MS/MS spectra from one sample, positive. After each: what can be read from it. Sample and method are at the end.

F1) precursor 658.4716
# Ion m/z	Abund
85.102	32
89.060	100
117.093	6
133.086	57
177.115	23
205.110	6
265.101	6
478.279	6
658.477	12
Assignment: Likely formula C32H64O12 ([M+NH4]+, ion C32H68NO12+). Class: Carboxylic acids and derivatives. Eluted at 7.0 min.
Fragment ions: m/z 658.477 C32H68NO12+ precursor; m/z 205.110 C9H17O5+; m/z 177.115 C8H17O4+; m/z 133.086 C6H13O3+; m/z 117.093 C6H13O2+; m/z 89.060 C4H9O2+; m/z 85.102 C6H13+
Ranked candidates for C32H64O12 [M+NH4]+: CCCCCCCCCCCC(=O)OCCOCCOCCOCCOCCOCCOCCOCCOCCOCCO, p=0.06; CCCCCCCCCCOCCOCCOCCOCCOCCOCCOCCOCCOCCOCCOC(C)=O, p=0.05; CCCCCCCCCCCCOCCOCCOCCOCCOCCOCCOCCOCCOCCOCC(=O)O, p=0.04; CCCCCCCCCCCOCCOCCOCCOCCOCCOCCOCCOCCOCCOCCC(=O)O (in silico), p=0.03; not listed, p=0.82

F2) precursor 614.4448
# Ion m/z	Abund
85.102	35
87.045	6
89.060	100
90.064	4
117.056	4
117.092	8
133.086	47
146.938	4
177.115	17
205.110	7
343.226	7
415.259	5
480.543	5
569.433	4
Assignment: Likely formula C30H60O11 ([M+NH4]+, ion C30H64NO11+). Class: Carboxylic acids and derivatives. Eluted at 7.0 min.
Fragment ions: m/z 205.110 C9H17O5+; m/z 133.086 C6H13O3+; m/z 117.092 C6H13O2+; m/z 117.056 C5H9O3+; m/z 89.060 C4H9O2+; m/z 87.045 C4H7O2+; m/z 85.102 C6H13+
Ranked candidates for C30H60O11 [M+NH4]+: CCCCCCCCCCCOCCOCCOCCOCCOCCOCCOCCOCCOCCC(=O)O (in silico), p=0.11; CCCCCCCCCCCC(=O)OCCOCCOCCOCCOCCOCCOCCOCCOCCO, p=0.06; CCCCCCCCCCCOCCOCCOCCOCCOCCOCCOCCOCCOCC(=O)OC (in silico), p=0.06; not listed, p=0.77

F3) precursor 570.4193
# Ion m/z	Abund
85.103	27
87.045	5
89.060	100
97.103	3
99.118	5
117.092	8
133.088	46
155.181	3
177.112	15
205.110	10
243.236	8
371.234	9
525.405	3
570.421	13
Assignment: Likely formula C28H56O10 ([M+NH4]+, ion C28H60NO10+). Eluted at 7.1 min.
Fragment ions: m/z 570.421 C28H60NO10+ precursor; m/z 205.110 C9H17O5+; m/z 177.112 C8H17O4+; m/z 133.088 C6H13O3+; m/z 117.092 C6H13O2+; m/z 99.118 C7H15+; m/z 89.060 C4H9O2+; m/z 87.045 C4H7O2+; m/z 85.103 C6H13+

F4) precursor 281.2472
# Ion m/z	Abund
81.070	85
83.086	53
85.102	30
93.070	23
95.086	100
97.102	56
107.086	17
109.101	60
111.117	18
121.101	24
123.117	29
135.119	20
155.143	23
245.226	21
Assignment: The ion is C18H33O2+. Eluted at 7.2 min.
Fragment ions: m/z 245.226 C18H29+ loss of 2 H2O; m/z 155.143 C10H19O+; m/z 135.119 C10H15+; m/z 123.117 C9H15+; m/z 121.101 C9H13+; m/z 111.117 C8H15+; m/z 109.101 C8H13+; m/z 107.086 C8H11+; m/z 97.102 C7H13+; m/z 95.086 C7H11+; m/z 93.070 C7H9+; m/z 85.102 C6H13+; m/z 83.086 C6H11+; m/z 81.070 C6H9+

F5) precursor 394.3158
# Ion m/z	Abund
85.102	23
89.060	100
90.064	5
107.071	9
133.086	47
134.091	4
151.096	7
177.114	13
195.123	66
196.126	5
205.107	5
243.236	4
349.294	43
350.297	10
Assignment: Likely formula C20H40O6 ([M+NH4]+, ion C20H44NO6+). Class: Carboxylic acids and derivatives. Eluted at 7.4 min.
Fragment ions: m/z 349.294 C19H41O5+ loss of CH3NO; m/z 205.107 C9H17O5+; m/z 195.123 C8H19O5+; m/z 177.114 C8H17O4+; m/z 151.096 C6H15O4+; m/z 133.086 C6H13O3+; m/z 107.071 C4H11O3+; m/z 89.060 C4H9O2+; m/z 85.102 C6H13+
Ranked candidates for C20H40O6 [M+NH4]+: CCCCCCCCCCCOCCOCCOCCOCCOC=O (in silico), p=0.11; CCCCCCCCC=COCCOCCOCCOCCOCCO (in silico), p=0.03; not listed, p=0.86

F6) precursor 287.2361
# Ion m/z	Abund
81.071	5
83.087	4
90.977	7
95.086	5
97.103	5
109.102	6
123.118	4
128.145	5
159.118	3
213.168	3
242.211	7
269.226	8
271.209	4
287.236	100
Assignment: The ion is C20H31O+. Eluted at 7.5 min.
Fragment ions: m/z 287.236 C20H31O+ precursor; m/z 271.209 C19H27O+ loss of CH4; m/z 269.226 C20H29+ loss of H2O; m/z 159.118 C12H15+; m/z 123.118 C9H15+; m/z 109.102 C8H13+; m/z 97.103 C7H13+; m/z 95.086 C7H11+; m/z 83.087 C6H11+; m/z 81.071 C6H9+

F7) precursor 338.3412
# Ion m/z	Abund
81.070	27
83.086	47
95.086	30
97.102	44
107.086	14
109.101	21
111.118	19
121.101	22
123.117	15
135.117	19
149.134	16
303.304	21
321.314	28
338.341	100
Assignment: The ion is C22H44NO+. Eluted at 7.6 min.
Fragment ions: m/z 338.341 C22H44NO+ precursor; m/z 321.314 C22H41O+ loss of NH3; m/z 303.304 C22H39+ loss of H2O + NH3; m/z 149.134 C11H17+; m/z 135.117 C10H15+; m/z 123.117 C9H15+; m/z 121.101 C9H13+; m/z 111.118 C8H15+; m/z 109.101 C8H13+; m/z 107.086 C8H11+; m/z 97.102 C7H13+; m/z 95.086 C7H11+; m/z 83.086 C6H11+; m/z 81.070 C6H9+

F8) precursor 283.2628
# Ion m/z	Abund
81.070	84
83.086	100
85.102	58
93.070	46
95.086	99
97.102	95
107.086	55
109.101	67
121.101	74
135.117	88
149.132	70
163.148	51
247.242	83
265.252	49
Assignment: The ion is C18H35O2+. Eluted at 7.7 min.
Fragment ions: m/z 265.252 C18H33O+ loss of H2O; m/z 247.242 C18H31+ loss of 2 H2O; m/z 149.132 C11H17+; m/z 135.117 C10H15+; m/z 121.101 C9H13+; m/z 109.101 C8H13+; m/z 107.086 C8H11+; m/z 97.102 C7H13+; m/z 95.086 C7H11+; m/z 93.070 C7H9+; m/z 85.102 C6H13+; m/z 83.086 C6H11+; m/z 81.070 C6H9+

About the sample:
Instrument: Q Exactive
Study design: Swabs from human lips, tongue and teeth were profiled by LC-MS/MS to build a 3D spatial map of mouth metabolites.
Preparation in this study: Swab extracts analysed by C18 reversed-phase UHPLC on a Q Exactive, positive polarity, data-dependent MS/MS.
Run type: standard
Method: C18 RP-UHPLC, Q Exactive, positive mode
Study: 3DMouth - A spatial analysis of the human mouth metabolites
